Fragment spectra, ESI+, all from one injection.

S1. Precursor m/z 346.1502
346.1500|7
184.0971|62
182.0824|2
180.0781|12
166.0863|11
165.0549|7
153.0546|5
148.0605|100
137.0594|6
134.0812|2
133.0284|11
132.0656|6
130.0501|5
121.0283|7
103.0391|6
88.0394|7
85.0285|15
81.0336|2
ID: Tentative composition C15H24NO8+. Another ion of the same compound would help confirm this. Elutes at 0.5 min.
Annotated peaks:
  346.1500: C15H24NO8+ (precursor)
  184.0971: C9H14NO3+
  180.0781: C10H12O3+•
  166.0863: C9H12NO2+
  165.0549: C9H9O3+
  153.0546: C8H9O3+
  148.0605: C5H10NO4+
  137.0594: C8H9O2+
  133.0284: C8H5O2+
  132.0656: C5H10NO3+
  130.0501: C5H8NO3+
  121.0283: C7H5O2+
  103.0391: C4H7O3+
  88.0394: C3H6NO2+
  85.0285: C4H5O2+

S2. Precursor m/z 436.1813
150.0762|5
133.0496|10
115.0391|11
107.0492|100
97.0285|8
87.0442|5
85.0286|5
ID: Ion C18H30NO11+, likely [M+NH4]+ of C18H26O11; structure open. Elutes at 0.5 min.
Annotated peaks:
  150.0762: C5H12NO4+
  133.0496: C5H9O4+
  115.0391: C5H7O3+
  107.0492: C7H7O+
  97.0285: C5H5O2+
  87.0442: C4H7O2+
  85.0286: C4H5O2+
Possible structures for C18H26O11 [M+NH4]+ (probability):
  OCc1ccccc1OC1OC(COC2OCC(O)(CO)C2O)C(O)C(O)C1O 7%
  OCc1ccc(OC2OC(COC3OCC(O)(CO)C3O)C(O)C(O)C2O)cc1 7%
  OCC1(O)COC(OCC2OC(OCc3ccc(O)cc3)C(O)C(O)C2O)C1O 6%
  OCC1OC(OCc2ccc(O)cc2)C(O)C(O)C1(O)C1OCC(O)(CO)C1O 4%
  not listed 76%

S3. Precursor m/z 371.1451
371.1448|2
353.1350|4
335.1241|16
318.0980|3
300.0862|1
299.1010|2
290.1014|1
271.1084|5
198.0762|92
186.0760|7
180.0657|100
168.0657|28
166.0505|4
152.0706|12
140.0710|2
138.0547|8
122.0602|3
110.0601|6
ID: Ion C16H23N2O8+, likely [M+H]+ of C16H22N2O8; structure open. Elutes at 0.5 min.
Annotated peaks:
  371.1448: C16H23N2O8+ (precursor)
  335.1241: C16H19N2O6+ loss of 2 H2O
  271.1084: C15H15N2O3+
  198.0762: C9H12NO4+
  186.0760: C8H12NO4+
  180.0657: C9H10NO3+
  168.0657: C8H10NO3+
  152.0706: C8H10NO2+
  138.0547: C7H8NO2+
  110.0601: C6H8NO+

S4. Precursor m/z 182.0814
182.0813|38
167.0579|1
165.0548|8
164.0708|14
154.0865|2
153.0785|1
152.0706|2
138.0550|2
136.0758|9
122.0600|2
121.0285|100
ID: Ion formula C9H12NO3+; adduct and structure open. Elutes at 0.5 min.
Annotated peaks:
  182.0813: C9H12NO3+ (precursor)
  165.0548: C9H9O3+ loss of NH3
  164.0708: C9H10NO2+ loss of H2O
  136.0758: C8H10NO+ loss of CH2O2
  121.0285: C7H5O2+ loss of C2H7NO

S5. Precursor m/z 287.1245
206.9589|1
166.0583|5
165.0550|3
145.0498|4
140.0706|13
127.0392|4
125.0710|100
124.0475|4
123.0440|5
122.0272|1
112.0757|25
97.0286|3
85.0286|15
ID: Ion C12H19N2O6+, likely [M+H]+ of C12H18N2O6; structure open. Elutes at 0.6 min.
Annotated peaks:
  140.0706: C7H10NO2+
  127.0392: C6H7O3+
  125.0710: C6H9N2O+
  123.0440: C7H7O2+
  112.0757: C6H10NO+
  85.0286: C4H5O2+

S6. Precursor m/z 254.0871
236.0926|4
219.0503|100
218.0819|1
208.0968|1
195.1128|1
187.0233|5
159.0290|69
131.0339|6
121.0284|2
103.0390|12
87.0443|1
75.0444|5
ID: Ion C8H16NO8+, likely [M+NH4]+ of C8H12O8; structure open. Elutes at 0.6 min.
Annotated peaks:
  219.0503: C8H11O7+ loss of H2O + NH3
  187.0233: C7H7O6+ loss of CH9NO2
  159.0290: C6H7O5+ loss of C2H9NO3
  131.0339: C5H7O4+
  103.0390: C4H7O3+
  75.0444: C3H7O2+
Possible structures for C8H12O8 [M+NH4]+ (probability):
  COC(=O)C(O)C(O)(C(=O)OC)C(=O)OC (in silico) 13%
  COC(=O)C(O)C(O)(CC(=O)O)C(=O)OC 9%
  not listed 78%

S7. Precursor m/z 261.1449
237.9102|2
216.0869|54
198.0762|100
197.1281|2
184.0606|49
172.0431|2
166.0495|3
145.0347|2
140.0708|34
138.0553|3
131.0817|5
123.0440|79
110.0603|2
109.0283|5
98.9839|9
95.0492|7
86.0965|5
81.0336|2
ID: Ion formula C11H21N2O5+; adduct and structure open. Elutes at 0.6 min.
Annotated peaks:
  216.0869: C9H14NO5+ loss of C2H7N
  198.0762: C9H12NO4+ loss of C2H9NO
  184.0606: C8H10NO4+ loss of C3H11NO
  140.0708: C7H10NO2+
  131.0817: C5H11N2O2+
  123.0440: C7H7O2+
  109.0283: C6H5O2+
  95.0492: C6H7O+
  86.0965: C5H12N+

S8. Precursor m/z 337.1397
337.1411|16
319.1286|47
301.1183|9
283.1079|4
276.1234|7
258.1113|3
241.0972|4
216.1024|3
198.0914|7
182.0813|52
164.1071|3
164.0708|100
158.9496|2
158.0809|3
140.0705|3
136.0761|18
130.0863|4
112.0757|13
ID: Ion formula C16H21N2O6+; adduct and structure open. Elutes at 0.6 min.
Annotated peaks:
  337.1411: C16H21N2O6+ (precursor)
  319.1286: C16H19N2O5+ loss of H2O
  301.1183: C16H17N2O4+ loss of 2 H2O
  276.1234: C15H18NO4+ loss of CH3NO2
  241.0972: C14H13N2O2+ loss of C2H8O4
  198.0914: C13H12NO+
  182.0813: C9H12NO3+
  164.0708: C9H10NO2+
  136.0761: C8H10NO+
  112.0757: C6H10NO+

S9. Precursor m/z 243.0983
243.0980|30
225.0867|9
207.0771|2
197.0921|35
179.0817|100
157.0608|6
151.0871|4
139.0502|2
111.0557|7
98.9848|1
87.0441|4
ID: Ion C10H15N2O5+, likely [M+H]+ of C10H14N2O5; structure open. Elutes at 0.6 min.
Annotated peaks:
  243.0980: C10H15N2O5+ (precursor)
  225.0867: C10H13N2O4+ loss of H2O
  197.0921: C9H13N2O3+ loss of CH2O2
  179.0817: C9H11N2O2+ loss of CH2O2 + H2O
  157.0608: C6H9N2O3+ loss of C4H6O2
  111.0557: C5H7N2O+
  87.0441: C4H7O2+

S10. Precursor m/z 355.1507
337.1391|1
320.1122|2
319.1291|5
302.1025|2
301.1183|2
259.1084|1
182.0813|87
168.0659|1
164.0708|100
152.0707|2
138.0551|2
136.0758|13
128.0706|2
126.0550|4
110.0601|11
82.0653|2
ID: Ion formula C16H23N2O7+; adduct and structure open. Another ion of the same compound would help confirm this. Elutes at 0.6 min.
Annotated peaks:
  319.1291: C16H19N2O5+ loss of 2 H2O
  182.0813: C9H12NO3+
  164.0708: C9H10NO2+
  136.0758: C8H10NO+
  126.0550: C6H8NO2+
  110.0601: C6H8NO+

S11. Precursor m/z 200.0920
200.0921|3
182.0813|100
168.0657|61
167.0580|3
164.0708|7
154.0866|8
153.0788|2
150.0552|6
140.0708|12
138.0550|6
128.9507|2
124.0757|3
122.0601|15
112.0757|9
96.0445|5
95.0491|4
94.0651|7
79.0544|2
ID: Ion formula C9H14NO4+; adduct and structure open. Elutes at 0.7 min.
Annotated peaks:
  200.0921: C9H14NO4+ (precursor)
  182.0813: C9H12NO3+ loss of H2O
  168.0657: C8H10NO3+ loss of CH4O
  164.0708: C9H10NO2+ loss of 2 H2O
  154.0866: C8H12NO2+ loss of CH2O2
  150.0552: C8H8NO2+ loss of CH6O2
  140.0708: C7H10NO2+ loss of C2H4O2
  138.0550: C7H8NO2+ loss of C2H6O2
  122.0601: C7H8NO+ loss of C2H6O3
  112.0757: C6H10NO+ loss of C3H4O3
  96.0445: C5H6NO+
  94.0651: C6H8N+

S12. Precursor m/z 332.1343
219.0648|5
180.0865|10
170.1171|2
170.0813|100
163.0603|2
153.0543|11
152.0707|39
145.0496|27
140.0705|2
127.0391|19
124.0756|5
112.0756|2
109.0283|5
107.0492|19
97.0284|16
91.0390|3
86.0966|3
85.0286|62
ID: Ion formula C14H22NO8+; adduct and structure open. Likely class: Organooxygen compounds. Elutes at 0.7 min.
Annotated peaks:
  219.0648: C12H11O4+
  180.0865: C6H14NO5+
  170.0813: C8H12NO3+
  153.0543: C8H9O3+
  152.0707: C8H10NO2+
  145.0496: C6H9O4+
  127.0391: C6H7O3+
  109.0283: C6H5O2+
  107.0492: C7H7O+
  97.0284: C5H5O2+
  85.0286: C4H5O2+

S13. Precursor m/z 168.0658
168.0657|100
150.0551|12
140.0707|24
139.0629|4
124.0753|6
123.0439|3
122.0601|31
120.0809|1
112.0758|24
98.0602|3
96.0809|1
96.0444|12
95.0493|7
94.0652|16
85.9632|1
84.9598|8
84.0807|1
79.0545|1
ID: Ion formula C8H10NO3+; adduct and structure open. Elutes at 0.7 min.
Annotated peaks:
  168.0657: C8H10NO3+ (precursor)
  150.0551: C8H8NO2+ loss of H2O
  140.0707: C7H10NO2+ loss of CO
  139.0629: C7H9NO2+•
  124.0753: C7H10NO+ loss of CO2
  123.0439: C7H7O2+ loss of CH3NO
  122.0601: C7H8NO+ loss of CH2O2
  112.0758: C6H10NO+ loss of C2O2
  98.0602: C5H8NO+ loss of C3H2O2
  96.0809: C6H10N+ loss of C2O3
  96.0444: C5H6NO+ loss of C3H4O2
  95.0493: C6H7O+ loss of C2H3NO2
  94.0652: C6H8N+ loss of C2H2O3
  84.0807: C5H10N+ loss of C3O3

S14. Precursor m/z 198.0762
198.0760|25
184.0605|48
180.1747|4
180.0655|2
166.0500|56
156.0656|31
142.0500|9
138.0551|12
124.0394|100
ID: Ion formula C9H12NO4+; adduct and structure open. Elutes at 1.0 min.
Annotated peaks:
  198.0760: C9H12NO4+ (precursor)
  184.0605: C8H10NO4+ loss of CH2
  166.0500: C8H8NO3+ loss of CH4O
  156.0656: C7H10NO3+ loss of C2H2O
  142.0500: C6H8NO3+ loss of C3H4O
  138.0551: C7H8NO2+ loss of C2H4O2
  124.0394: C6H6NO2+ loss of C3H6O2

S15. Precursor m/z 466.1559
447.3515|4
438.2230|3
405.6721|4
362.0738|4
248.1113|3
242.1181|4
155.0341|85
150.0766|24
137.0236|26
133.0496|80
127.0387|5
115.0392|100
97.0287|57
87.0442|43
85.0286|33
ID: Ion formula C18H28NO13+; adduct and structure open. Elutes at 1.1 min.
Annotated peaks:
  155.0341: C7H7O4+
  150.0766: C5H12NO4+
  137.0236: C7H5O3+
  133.0496: C5H9O4+
  127.0387: C6H7O3+
  115.0392: C5H7O3+
  97.0287: C5H5O2+
  87.0442: C4H7O2+
  85.0286: C4H5O2+

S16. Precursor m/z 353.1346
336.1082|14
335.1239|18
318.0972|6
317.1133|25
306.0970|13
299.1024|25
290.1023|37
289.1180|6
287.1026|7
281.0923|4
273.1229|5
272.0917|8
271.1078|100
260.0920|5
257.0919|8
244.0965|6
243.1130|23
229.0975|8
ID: Ion C16H21N2O7+, likely [M+H]+ of C16H20N2O7; structure open. Elutes at 1.4 min.
Annotated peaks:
  336.1082: C16H18NO7+ loss of NH3
  335.1239: C16H19N2O6+ loss of H2O
  318.0972: C16H16NO6+ loss of H2O + NH3
  317.1133: C16H17N2O5+ loss of 2 H2O
  306.0970: C15H16NO6+ loss of CH5NO
  299.1024: C16H15N2O4+ loss of 3 H2O
  290.1023: C15H16NO5+ loss of CH5NO2
  289.1180: C15H17N2O4+ loss of CH2O2 + H2O
  287.1026: C15H15N2O4+ loss of CH6O3
  281.0923: C16H13N2O3+ loss of H8O4
  273.1229: C15H17N2O3+ loss of CH4O4
  272.0917: C15H14NO4+ loss of CH7NO3
  271.1078: C15H15N2O3+ loss of CH6O4
  260.0920: C14H14NO4+ loss of C2H7NO3
  257.0919: C14H13N2O3+ loss of C2H8O4
  244.0965: C14H14NO3+
  243.1130: C14H15N2O2+
  229.0975: C13H13N2O2+

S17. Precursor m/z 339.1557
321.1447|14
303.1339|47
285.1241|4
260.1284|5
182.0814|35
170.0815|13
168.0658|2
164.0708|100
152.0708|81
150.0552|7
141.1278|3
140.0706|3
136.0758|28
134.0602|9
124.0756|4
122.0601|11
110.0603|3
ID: Ion formula C16H23N2O6+; adduct and structure open. Elutes at 1.4 min.
Annotated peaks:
  321.1447: C16H21N2O5+ loss of H2O
  303.1339: C16H19N2O4+ loss of 2 H2O
  260.1284: C15H18NO3+ loss of CH5NO3
  182.0814: C9H12NO3+
  170.0815: C8H12NO3+
  164.0708: C9H10NO2+
  152.0708: C8H10NO2+
  150.0552: C8H8NO2+
  136.0758: C8H10NO+
  134.0602: C8H8NO+
  122.0601: C7H8NO+

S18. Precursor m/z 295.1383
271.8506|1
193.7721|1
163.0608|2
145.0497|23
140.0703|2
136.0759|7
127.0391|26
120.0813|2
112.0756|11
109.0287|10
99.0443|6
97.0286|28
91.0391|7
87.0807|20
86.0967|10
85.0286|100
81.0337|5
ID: Ion C12H23O8+, likely [M+H]+ of C12H22O8; structure open. Elutes at 1.5 min.
Annotated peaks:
  145.0497: C6H9O4+
  127.0391: C6H7O3+
  109.0287: C6H5O2+
  99.0443: C5H7O2+
  97.0286: C5H5O2+
  91.0391: C3H7O3+
  87.0807: C5H11O+
  85.0286: C4H5O2+
  81.0337: C5H5O+

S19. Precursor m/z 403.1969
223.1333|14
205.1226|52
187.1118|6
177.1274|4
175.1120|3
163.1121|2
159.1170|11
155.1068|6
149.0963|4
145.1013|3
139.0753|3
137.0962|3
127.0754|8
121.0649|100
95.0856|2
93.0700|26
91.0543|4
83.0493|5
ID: Ion C19H31O9+, likely [M+H]+ of C19H30O9; structure open. Elutes at 1.5 min.
Annotated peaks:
  223.1333: C13H19O3+
  205.1226: C13H17O2+
  187.1118: C13H15O+
  159.1170: C12H15+
  155.1068: C9H15O2+
  149.0963: C10H13O+
  127.0754: C7H11O2+
  121.0649: C8H9O+
  93.0700: C7H9+
  83.0493: C5H7O+

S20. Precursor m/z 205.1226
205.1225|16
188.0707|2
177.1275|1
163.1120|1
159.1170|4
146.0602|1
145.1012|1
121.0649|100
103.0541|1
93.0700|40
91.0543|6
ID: Ion formula C13H17O2+; adduct and structure open. Co-elutes with S19, which gives this ion as a fragment: possibly formed in the source. Elutes at 1.5 min.
Annotated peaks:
  205.1225: C13H17O2+ (precursor)
  159.1170: C12H15+ loss of CH2O2
  121.0649: C8H9O+ loss of C5H8O
  93.0700: C7H9+
  91.0543: C7H7+

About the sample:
Species: Cucumis melo
Acquired on: q-exactive
Material: leaf
Treatment: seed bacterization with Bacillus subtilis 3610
Time: 45 days plant
Project: Bacterized plants 2 - control and 3610
